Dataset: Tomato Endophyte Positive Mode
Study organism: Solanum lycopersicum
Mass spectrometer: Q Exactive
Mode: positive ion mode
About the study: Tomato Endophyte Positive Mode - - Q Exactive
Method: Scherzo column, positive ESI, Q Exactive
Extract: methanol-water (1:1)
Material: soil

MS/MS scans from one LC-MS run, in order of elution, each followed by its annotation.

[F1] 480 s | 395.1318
(86.097, 1); (136.076, 2); (185.042, 6) "C6H10NaO5+"; (217.047, 2) "C10H10NaO4+"; (232.071, 18) "C11H13NaO4+•"; (233.079, 11) "C11H14NaO4+"; (364.113, 3) "C16H21NaO8+•"; (365.123, 1) "C16H22NaO8+ (CH2O lost)"; (395.132, 100) "precursor"
Assignment: Putatively Syringin (C17H24O9, [M+Na]+): c1c(C=CCO)cc(OC)c(OC2OC(CO)C(O)C(O)C2O)c1OC Stereochemistry is not determined.

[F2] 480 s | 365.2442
(70.065, 66) "C4H8N+"; (108.081, 5) "C7H10N+"; (120.081, 6) "C8H10N+"; (152.071, 7) "C8H10NO2+"; (232.170, 8) "C15H22NO+"; (234.186, 14) "C15H24NO+"; (242.154, 9); (250.180, 30) "C15H24NO2+"; (260.165, 21) "C16H22NO2+"; (278.175, 83) "C16H24NO3+ (C4H9NO lost)"; (296.185, 30) "C16H26NO4+ (C4H7N lost)"; (347.234, 100) "C20H31N2O3+ (H2O lost)"
Assignment: The ion is C20H33N2O4+.

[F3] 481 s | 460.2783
(86.097, 100) "C5H12N+"; (101.071, 5) "C4H9N2O+"; (126.091, 6) "C7H12NO+"; (129.066, 14) "C5H9N2O2+"; (155.118, 11) "C8H15N2O+"; (170.093, 4) "C7H12N3O2+"; (171.077, 6) "C7H11N2O3+"; (173.129, 25) "C8H17N2O2+"; (198.087, 21) "C8H12N3O3+"; (201.123, 13) "C9H17N2O3+"; (212.139, 5) "C10H18N3O2+"; (216.098, 24) "C8H14N3O4+"; (245.186, 12) "C12H25N2O3+"; (246.134, 8) "C11H20NO5+"; (283.176, 20); (301.187, 16) "C13H25N4O4+"; (311.171, 19) "C14H23N4O4+"; (329.182, 8) "C14H25N4O5+"
Assignment: C20H38N5O7+; most likely C20H37N5O7 as [M+H]+. No structure assigned.

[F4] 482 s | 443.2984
(70.066, 29) "C4H8N+"; (72.081, 8) "C4H10N+"; (86.097, 92) "C5H12N+"; (115.087, 5) "C5H11N2O+"; (116.071, 9) "C5H10NO2+"; (128.107, 19) "C7H14NO+"; (137.060, 10) "C8H9O2+"; (156.114, 13) "C7H14N3O+"; (158.093, 10) "C6H12N3O2+"; (163.039, 5) "C9H7O3+"; (175.119, 28) "C6H15N4O2+"; (183.149, 5) "C10H19N2O+"; (201.055, 11) "C12H9O3+"; (271.177, 13) "C12H23N4O3+"; (277.086, 4); (290.057, 6); (305.081, 12); (325.107, 6); (337.107, 17); (413.208, 5); (443.298, 100) "precursor"
Assignment: C20H39N6O5+; most likely C20H38N6O5 as [M+H]+. No structure assigned.
Ranked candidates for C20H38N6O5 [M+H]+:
  Leupeptin acid, CC(=O)NC(CC(C)C)C(=O)NC(CC(C)C)C(=O)NC(CCCN=C(N)N)C(=O)O 30%
  not listed 70%

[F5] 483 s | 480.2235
(91.054, 5) "C7H7+"; (93.034, 12) "C6H5O+"; (106.041, 16) "C7H6O+•"; (121.065, 23) "C8H9O+"; (125.060, 9) "C7H9O2+"; (149.060, 45) "C9H9O2+"; (153.091, 14) "C9H13O2+"; (167.071, 5) "C9H11O3+"; (177.055, 31) "C10H9O3+"; (181.086, 26) "C10H13O3+"; (209.081, 100) "C11H13O4+"
Assignment: C24H34NO9+; most likely C24H30O9 as [M+NH4]+. No structure assigned.

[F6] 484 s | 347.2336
(70.066, 11) "C4H8N+"; (96.081, 6) "C6H10N+"; (108.081, 5) "C7H10N+"; (120.081, 6) "C8H10N+"; (122.097, 6) "C8H12N+"; (124.076, 5) "C7H10NO+"; (149.083, 5); (162.092, 5) "C10H12NO+"; (185.079, 10); (191.118, 5) "C11H15N2O+"; (203.053, 4); (232.170, 9) "C15H22NO+"; (234.186, 17) "C15H24NO+"; (242.154, 15) "C16H20NO+"; (250.180, 37) "C15H24NO2+ (C5H7NO lost)"; (260.165, 26) "C16H22NO2+ (C4H9NO lost)"; (278.175, 100) "C16H24NO3+ (C4H7N lost)"; (301.126, 17); (347.233, 91) "precursor"
Assignment: Best ion formula, uncertain: C20H31N2O3+. Another ion of the same compound would help confirm this. Co-elutes with F2, which gives this ion as a fragment: possibly formed in the source.

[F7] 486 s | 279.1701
(81.070, 5) "C6H9+"; (86.097, 100) "C5H12N+"; (120.081, 64) "C8H10N+"; (166.087, 12) "C9H12NO2+"; (219.057, 6); (279.172, 8) "precursor"
Assignment: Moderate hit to H-Leu-Phe-OH, C(c1ccccc1)C(NC(=O)C(N)CC(C)C)C(=O)O; C15H22N2O3 as [M+H]+. The formula is firmer than the structure.

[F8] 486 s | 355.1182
(137.060, 45) "C8H9O2+"; (160.052, 13) "C10H8O2+•"; (172.052, 10) "C11H8O2+•"; (175.076, 19) "C11H11O2+"; (187.076, 100) "C12H11O2+"; (219.081, 18) "C16H11O+"; (231.065, 84) "C13H11O4+"; (236.083, 11) "C16H12O2+•"; (247.076, 14) "C17H11O2+"; (251.107, 21) "C17H15O2+"; (261.091, 12) "C18H13O2+ (C2H6O4 lost)"; (264.078, 13) "C17H12O3+•"; (265.086, 10) "C17H13O3+ (C3H6O3 lost)"; (277.086, 21) "C18H13O3+ (C2H6O3 lost)"; (279.101, 45) "C18H15O3+ (C2H4O3 lost)"; (281.081, 10) "C17H13O4+ (C3H6O2 lost)"; (296.104, 18) "C18H16O4+•"; (305.081, 10) "C19H13O4+ (CH6O2 lost)"; (311.127, 30) "C19H19O4+ (CO2 lost)"; (337.070, 8); (337.107, 20) "C20H17O5+ (H2O lost)"; (355.120, 8) "precursor"
Assignment: The ion is C20H19O6+.
